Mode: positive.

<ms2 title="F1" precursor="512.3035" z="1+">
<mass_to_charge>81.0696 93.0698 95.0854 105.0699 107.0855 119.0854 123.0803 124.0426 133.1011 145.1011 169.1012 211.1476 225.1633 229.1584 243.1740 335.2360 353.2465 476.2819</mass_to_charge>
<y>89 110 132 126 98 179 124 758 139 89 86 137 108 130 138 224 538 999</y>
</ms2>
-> Ion C27H46NO6S+, likely [M+H]+ of C27H45NO6S; structure open. Likely class: Steroids and steroid derivatives. Elutes at 326 s.
Peak assignments: 81.0696 = C6H9+; 93.0698 = C7H9+; 95.0854 = C7H11+; 105.0699 = C8H9+; 107.0855 = C8H11+; 119.0854 = C9H11+; 123.0803 = C8H11O+; 124.0426 = C3H10NO2S+; 133.1011 = C10H13+; 145.1011 = C11H13+; 169.1012 = C13H13+; 211.1476 = C16H19+; 225.1633 = C17H21+; 229.1584 = C16H21O+; 243.1740 = C17H23O+; 335.2360 = C24H31O+ (C3H15NO5S lost); 353.2465 = C24H33O2+ (C3H13NO4S lost); 476.2819 = C27H42NO4S+ (2 H2O lost)
Chance of each structure for C27H45NO6S [M+H]+: CC(CCC(=O)NCCS(C)(=O)=O)C1CCC2C3C(O)CC4CC(O)CCC4(C)C3CC(=O)C12C (in silico): 0.13; not listed: 0.87

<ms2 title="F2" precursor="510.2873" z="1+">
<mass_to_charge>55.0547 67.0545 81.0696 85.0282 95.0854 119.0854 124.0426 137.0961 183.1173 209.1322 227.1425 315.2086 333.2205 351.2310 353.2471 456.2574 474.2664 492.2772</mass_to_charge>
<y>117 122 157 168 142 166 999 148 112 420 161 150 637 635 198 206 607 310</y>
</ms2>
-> Best ion formula, uncertain: C27H44NO6S+. Elutes at 320 s.
Peak assignments: 55.0547 = C4H7+; 67.0545 = C5H7+; 81.0696 = C6H9+; 85.0282 = C4H5O2+; 95.0854 = C7H11+; 119.0854 = C9H11+; 124.0426 = C3H10NO2S+; 137.0961 = C9H13O+; 183.1173 = C14H15+; 209.1322 = C16H17+; 227.1425 = C16H19O+; 333.2205 = C24H29O+ (C3H15NO5S lost); 351.2310 = C24H31O2+ (C3H13NO4S lost); 353.2471 = C24H33O2+ (C3H11NO4S lost); 456.2574 = C27H38NO3S+ (3 H2O lost); 474.2664 = C27H40NO4S+ (2 H2O lost); 492.2772 = C27H42NO5S+ (H2O lost)

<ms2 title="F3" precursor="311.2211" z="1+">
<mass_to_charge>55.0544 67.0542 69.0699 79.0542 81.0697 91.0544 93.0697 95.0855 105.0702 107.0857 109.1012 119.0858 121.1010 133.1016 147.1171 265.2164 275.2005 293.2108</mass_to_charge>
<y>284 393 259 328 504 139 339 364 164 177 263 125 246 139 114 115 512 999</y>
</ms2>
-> Ion formula C18H31O4+; adduct and structure open. Elutes at 325 s.
Peak assignments: 55.0544 = C4H7+; 67.0542 = C5H7+; 69.0699 = C5H9+; 79.0542 = C6H7+; 81.0697 = C6H9+; 91.0544 = C7H7+; 93.0697 = C7H9+; 95.0855 = C7H11+; 105.0702 = C8H9+; 107.0857 = C8H11+; 109.1012 = C8H13+; 119.0858 = C9H11+ (C9H20O4 lost); 121.1010 = C9H13+ (C9H18O4 lost); 133.1016 = C10H13+ (C8H18O4 lost); 147.1171 = C11H15+ (C7H16O4 lost); 265.2164 = C17H29O2+ (CH2O2 lost); 275.2005 = C18H27O2+ (2 H2O lost); 293.2108 = C18H29O3+ (H2O lost)

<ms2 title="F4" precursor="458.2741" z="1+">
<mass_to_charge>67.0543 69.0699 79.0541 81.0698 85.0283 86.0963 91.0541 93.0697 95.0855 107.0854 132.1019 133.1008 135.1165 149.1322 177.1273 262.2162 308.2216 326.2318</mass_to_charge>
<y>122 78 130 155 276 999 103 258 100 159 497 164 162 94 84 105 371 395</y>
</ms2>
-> Ion formula C23H40NO8+; adduct and structure open. Likely class: Carboxylic acids and derivatives. Elutes at 324 s.
Peak assignments: 67.0543 = C5H7+; 69.0699 = C5H9+; 79.0541 = C6H7+; 81.0698 = C6H9+; 85.0283 = C4H5O2+; 86.0963 = C5H12N+; 91.0541 = C7H7+; 93.0697 = C7H9+; 95.0855 = C7H11+; 107.0854 = C8H11+; 132.1019 = C6H14NO2+; 133.1008 = C10H13+; 135.1165 = C10H15+; 149.1322 = C11H17+; 177.1273 = C12H17O+; 262.2162 = C17H28NO+ (C6H12O7 lost); 308.2216 = C18H30NO3+ (C5H10O5 lost); 326.2318 = C18H32NO4+ (C5H8O4 lost)

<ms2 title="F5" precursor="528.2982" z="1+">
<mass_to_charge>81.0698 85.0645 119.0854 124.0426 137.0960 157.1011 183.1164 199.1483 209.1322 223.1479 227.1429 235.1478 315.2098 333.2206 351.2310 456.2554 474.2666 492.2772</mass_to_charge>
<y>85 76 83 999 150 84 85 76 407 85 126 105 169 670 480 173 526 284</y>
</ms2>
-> Ion C27H46NO7S+, likely [M+H]+ of C27H45NO7S; structure open. Elutes at 321 s.
Peak assignments: 81.0698 = C6H9+; 85.0645 = C5H9O+; 119.0854 = C9H11+; 124.0426 = C3H10NO2S+; 137.0960 = C9H13O+; 157.1011 = C12H13+; 183.1164 = C14H15+; 199.1483 = C15H19+; 209.1322 = C16H17+; 223.1479 = C17H19+; 227.1429 = C16H19O+; 235.1478 = C18H19+; 315.2098 = C24H27+; 333.2206 = C24H29O+ (C3H17NO6S lost); 351.2310 = C24H31O2+ (C3H15NO5S lost); 456.2554 = C27H38NO3S+ (H8O4 lost); 474.2666 = C27H40NO4S+ (3 H2O lost); 492.2772 = C27H42NO5S+ (2 H2O lost)

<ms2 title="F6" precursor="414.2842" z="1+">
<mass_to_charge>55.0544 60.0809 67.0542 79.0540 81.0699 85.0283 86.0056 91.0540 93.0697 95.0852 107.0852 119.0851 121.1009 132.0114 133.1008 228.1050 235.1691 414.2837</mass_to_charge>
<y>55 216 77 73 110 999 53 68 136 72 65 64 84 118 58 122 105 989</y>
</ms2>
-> Lipid: CAR 15:2;O2 (C22H39NO6, [M+H]+). The places of the oxygens and of any double bond are not determined. Elutes at 322 s.
Peak assignments: 55.0544 = C4H7+; 60.0809 = C3H10N+; 67.0542 = C5H7+; 79.0540 = C6H7+; 81.0699 = C6H9+; 85.0283 = C4H5O2+; 91.0540 = C7H7+; 93.0697 = C7H9+; 95.0852 = C7H11+; 107.0852 = C8H11+; 119.0851 = C9H11+; 121.1009 = C9H13+; 133.1008 = C10H13+; 235.1691 = C15H23O2+ (C7H17NO4 lost); 414.2837 = precursor

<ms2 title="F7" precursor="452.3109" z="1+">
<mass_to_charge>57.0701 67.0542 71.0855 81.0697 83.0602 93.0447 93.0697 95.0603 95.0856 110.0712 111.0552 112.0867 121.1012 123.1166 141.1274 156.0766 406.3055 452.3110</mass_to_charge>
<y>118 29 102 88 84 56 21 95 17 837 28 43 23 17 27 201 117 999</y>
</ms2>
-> Ion C24H42N3O5+, likely [M+H]+ of C24H41N3O5; structure open. Likely class: Carboxylic acids and derivatives. Elutes at 320 s.
Peak assignments: 57.0701 = C4H9+; 71.0855 = C5H11+; 81.0697 = C6H9+; 83.0602 = C4H7N2+; 93.0447 = C5H5N2+; 95.0603 = C5H7N2+; 110.0712 = C5H8N3+; 112.0867 = C5H10N3+; 156.0766 = C6H10N3O2+; 406.3055 = C23H40N3O3+ (CH2O2 lost); 452.3110 = precursor
Chance of each structure for C24H41N3O5 [M+H]+: O=C(O)CCCCCCCCCCCCCCCCC(=O)NC(Cc1cnc[nH]1)C(=O)O (in silico): 0.09; O=C(CCCCCCCC1OC1CCCCCCCCO)NC(Cc1cnc[nH]1)C(=O)O (in silico): 0.05; not listed: 0.86

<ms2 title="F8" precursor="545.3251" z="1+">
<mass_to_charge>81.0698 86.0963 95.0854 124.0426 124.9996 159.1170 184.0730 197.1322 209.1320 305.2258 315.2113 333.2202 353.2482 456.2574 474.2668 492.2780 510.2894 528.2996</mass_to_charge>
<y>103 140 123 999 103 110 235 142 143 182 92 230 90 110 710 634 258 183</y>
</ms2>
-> Best ion formula, uncertain: C27H49N2O7S+. Likely class: Steroids and steroid derivatives. Elutes at 320 s.
Peak assignments: 81.0698 = C6H9+; 86.0963 = C5H12N+; 95.0854 = C7H11+; 124.0426 = C3H10NO2S+; 159.1170 = C12H15+; 184.0730 = C9H12O4+•; 197.1322 = C15H17+; 305.2258 = C15H33N2O2S+; 353.2482 = C24H33O2+ (C3H16N2O5S lost); 456.2574 = C27H38NO3S+ (H11NO4 lost); 474.2668 = C27H40NO4S+ (H9NO3 lost); 492.2780 = C27H42NO5S+ (2 H2O + NH3 lost); 510.2894 = C27H44NO6S+ (H2O + NH3 lost); 528.2996 = C27H46NO7S+ (NH3 lost)

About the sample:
Sample origin: Mus musculus
Acquired on: Q Exactive
Run details: extract: 70% methanol; material: cecum
Data set: BAAT knockout mouse metabolome
Accession: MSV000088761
